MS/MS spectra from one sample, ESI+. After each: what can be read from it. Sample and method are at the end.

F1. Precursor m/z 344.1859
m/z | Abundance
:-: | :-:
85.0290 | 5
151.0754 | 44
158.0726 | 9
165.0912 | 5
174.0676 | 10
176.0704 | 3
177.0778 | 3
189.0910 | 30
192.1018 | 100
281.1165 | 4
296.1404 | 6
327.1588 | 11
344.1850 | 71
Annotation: Level 2: Tetrahydropapaverine | C20H25NO4 | [M+H]+ | COc1ccc(CC2NCCc3cc(OC)c(OC)cc32)cc1OC. Belongs to Organoheterocyclic compounds / Isoquinolines and derivatives. Retention 5.2 min.
Annotated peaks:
m/z 344.1850 precursor
m/z 192.1018 C11H14NO2+ from *C1NCCc2cc(OC)c(OC)cc21
m/z 189.0910 C12H13O2+
m/z 174.0676 C11H10O2+•
m/z 165.0912 C10H13O2+
m/z 151.0754 C9H11O2+ from *Cc1ccc(OC)c(OC)c1

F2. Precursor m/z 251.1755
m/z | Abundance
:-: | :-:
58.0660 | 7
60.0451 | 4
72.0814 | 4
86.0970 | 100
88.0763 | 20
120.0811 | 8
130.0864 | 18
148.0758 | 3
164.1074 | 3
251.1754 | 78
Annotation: Lidocaine-N-Oxide, C14H22N2O2, [M+H]+, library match (level 2). SMILES C(C)[N+]([O-])(CC)CC(=O)Nc1c(C)cccc1C. (Organic acids and derivatives > Carboxylic acids and derivatives). Retention 5.2 min.
Annotated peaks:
m/z 251.1754 precursor
m/z 164.1074 C10H14NO+ from *CC(=O)Nc1c(C)cccc1C
m/z 148.0758 C9H10NO+ from *C(=O)Nc1c(C)cccc1C
m/z 130.0864 C6H12NO2+ from *C(=O)C[N+]([O-])(CC)CC
m/z 120.0811 C8H10N+ from *Nc1c(C)cccc1C
m/z 88.0763 C4H10NO+ from *[N+]([O-])(CC)CC
m/z 86.0970 C5H12N+
m/z 72.0814 C4H10N+
m/z 60.0451 C2H6NO+
m/z 58.0660 C3H8N+

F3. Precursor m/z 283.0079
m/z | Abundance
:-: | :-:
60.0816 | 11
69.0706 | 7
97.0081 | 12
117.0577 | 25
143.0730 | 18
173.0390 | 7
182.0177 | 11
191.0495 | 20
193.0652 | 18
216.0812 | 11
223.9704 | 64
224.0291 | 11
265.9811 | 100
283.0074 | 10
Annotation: Ion C11H12BrN2O2+, likely [M+H]+ of C11H11BrN2O2; structure open. Likely class: Indoles and derivatives. Retention 5.3 min.
Candidates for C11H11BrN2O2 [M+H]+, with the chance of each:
5-Bromo-tryptophan, NC(Cc1c[nH]c2ccc(Br)cc12)C(=O)O, p=0.46
2-amino-3-(6-bromo-1H-indol-3-yl)propanoic acid, NC(Cc1c[nH]c2cc(Br)ccc12)C(=O)O, p=0.09
none of these, p=0.45
Annotated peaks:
m/z 283.0074 precursor
m/z 265.9811 C11H9BrNO2+
m/z 223.9704 C9H7BrNO+
m/z 143.0730 C10H9N+•
m/z 117.0577 C8H7N+•
m/z 69.0706 C5H9+

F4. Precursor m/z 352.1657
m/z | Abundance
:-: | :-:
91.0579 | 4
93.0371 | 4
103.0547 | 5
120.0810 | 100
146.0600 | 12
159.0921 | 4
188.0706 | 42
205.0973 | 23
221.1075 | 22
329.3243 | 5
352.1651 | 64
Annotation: Putatively H-phe-trp-oh (C20H21N3O3, [M+H]+): NC(Cc1ccccc1)C(=O)NC(Cc1c[nH]c2ccccc12)C(=O)O. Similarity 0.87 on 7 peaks. Retention 5.3 min.
Annotated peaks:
m/z 352.1651 precursor
m/z 205.0973 C11H13N2O2+ from *NC(Cc1c[nH]c2ccccc12)C(=O)O
m/z 188.0706 C11H10NO2+ from *C(Cc1c[nH]c2ccccc12)C(=O)O
m/z 159.0921 C10H11N2+ tryptophan immonium
m/z 146.0600 C9H8NO+
m/z 120.0810 C8H10N+ phenylalanine immonium
m/z 103.0547 C8H7+

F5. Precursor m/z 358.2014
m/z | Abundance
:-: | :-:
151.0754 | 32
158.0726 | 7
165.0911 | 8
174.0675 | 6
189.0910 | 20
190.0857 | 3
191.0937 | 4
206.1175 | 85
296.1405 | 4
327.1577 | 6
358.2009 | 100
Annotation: [M+H]+ of Laudanosine (C21H27NO4); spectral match. COc1ccc(CC2c3cc(OC)c(OC)cc3CCN2C)cc1OC. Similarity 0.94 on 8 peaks. Retention 5.3 min.
Annotated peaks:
m/z 358.2009 precursor
m/z 206.1175 C12H16NO2+ from *C1c2cc(OC)c(OC)cc2CCN1C
m/z 189.0910 C12H13O2+
m/z 165.0911 C10H13O2+
m/z 151.0754 C9H11O2+ from *Cc1ccc(OC)c(OC)c1

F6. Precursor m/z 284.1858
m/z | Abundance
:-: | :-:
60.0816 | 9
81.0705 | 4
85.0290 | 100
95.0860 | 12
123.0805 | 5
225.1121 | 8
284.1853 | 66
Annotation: Lipid: CAR 8:2 (C15H25NO4, [M+H]+). Retention 5.3 min.
Annotated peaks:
m/z 284.1853 precursor
m/z 225.1121 C12H17O4+
m/z 123.0805 C8H11O+
m/z 95.0860 C7H11+
m/z 85.0290 C4H5O2+
m/z 60.0816 C3H10N+

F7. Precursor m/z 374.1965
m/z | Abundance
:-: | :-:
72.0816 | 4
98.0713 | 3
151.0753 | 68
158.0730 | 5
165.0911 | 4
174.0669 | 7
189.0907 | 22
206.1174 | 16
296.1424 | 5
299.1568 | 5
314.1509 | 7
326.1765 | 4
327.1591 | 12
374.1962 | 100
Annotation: Ion C21H28NO5+, likely [M+H]+ of C21H27NO5; structure open. Likely class: Isoquinolines and derivatives. Retention 5.3 min.
Candidates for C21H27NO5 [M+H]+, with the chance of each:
COc1ccc(CC2c3cc(OC)c(OC)cc3CC[N+]2(C)[O-])cc1OC (in silico), p=0.18
none of these, p=0.82
Annotated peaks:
m/z 374.1962 precursor
m/z 327.1591 C20H23O4+
m/z 326.1765 C20H24NO3+
m/z 206.1174 C12H16NO2+
m/z 189.0907 C12H13O2+
m/z 165.0911 C10H13O2+
m/z 151.0753 C9H11O2+
m/z 72.0816 C4H10N+

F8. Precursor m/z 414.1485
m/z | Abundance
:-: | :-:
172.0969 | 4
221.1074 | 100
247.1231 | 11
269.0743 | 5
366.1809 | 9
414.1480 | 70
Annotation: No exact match. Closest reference: Quetiapine Sulfoxide, [O-][S+]1c2ccccc2N=C(N2CCN(CCOCCO)CC2)c2ccccc21 ([M+H]+ 400.1689), shifted by +13.9793 (+O -H2). Formula C21H23N3O4S, [M+H]+. Most simply CH2 oxidized to a carbonyl, position undetermined. Retention 5.3 min.
Annotated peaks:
m/z 414.1480 precursor
m/z 269.0743 C15H13N2OS+
m/z 247.1231 C17H15N2+
m/z 221.1074 C15H13N2+
m/z 172.0969 C8H14NO3+

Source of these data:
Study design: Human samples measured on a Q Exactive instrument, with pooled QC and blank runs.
Method: Q Exactive
Run type: pooled QC
Study: data grenoble-08-06-2020-blabla
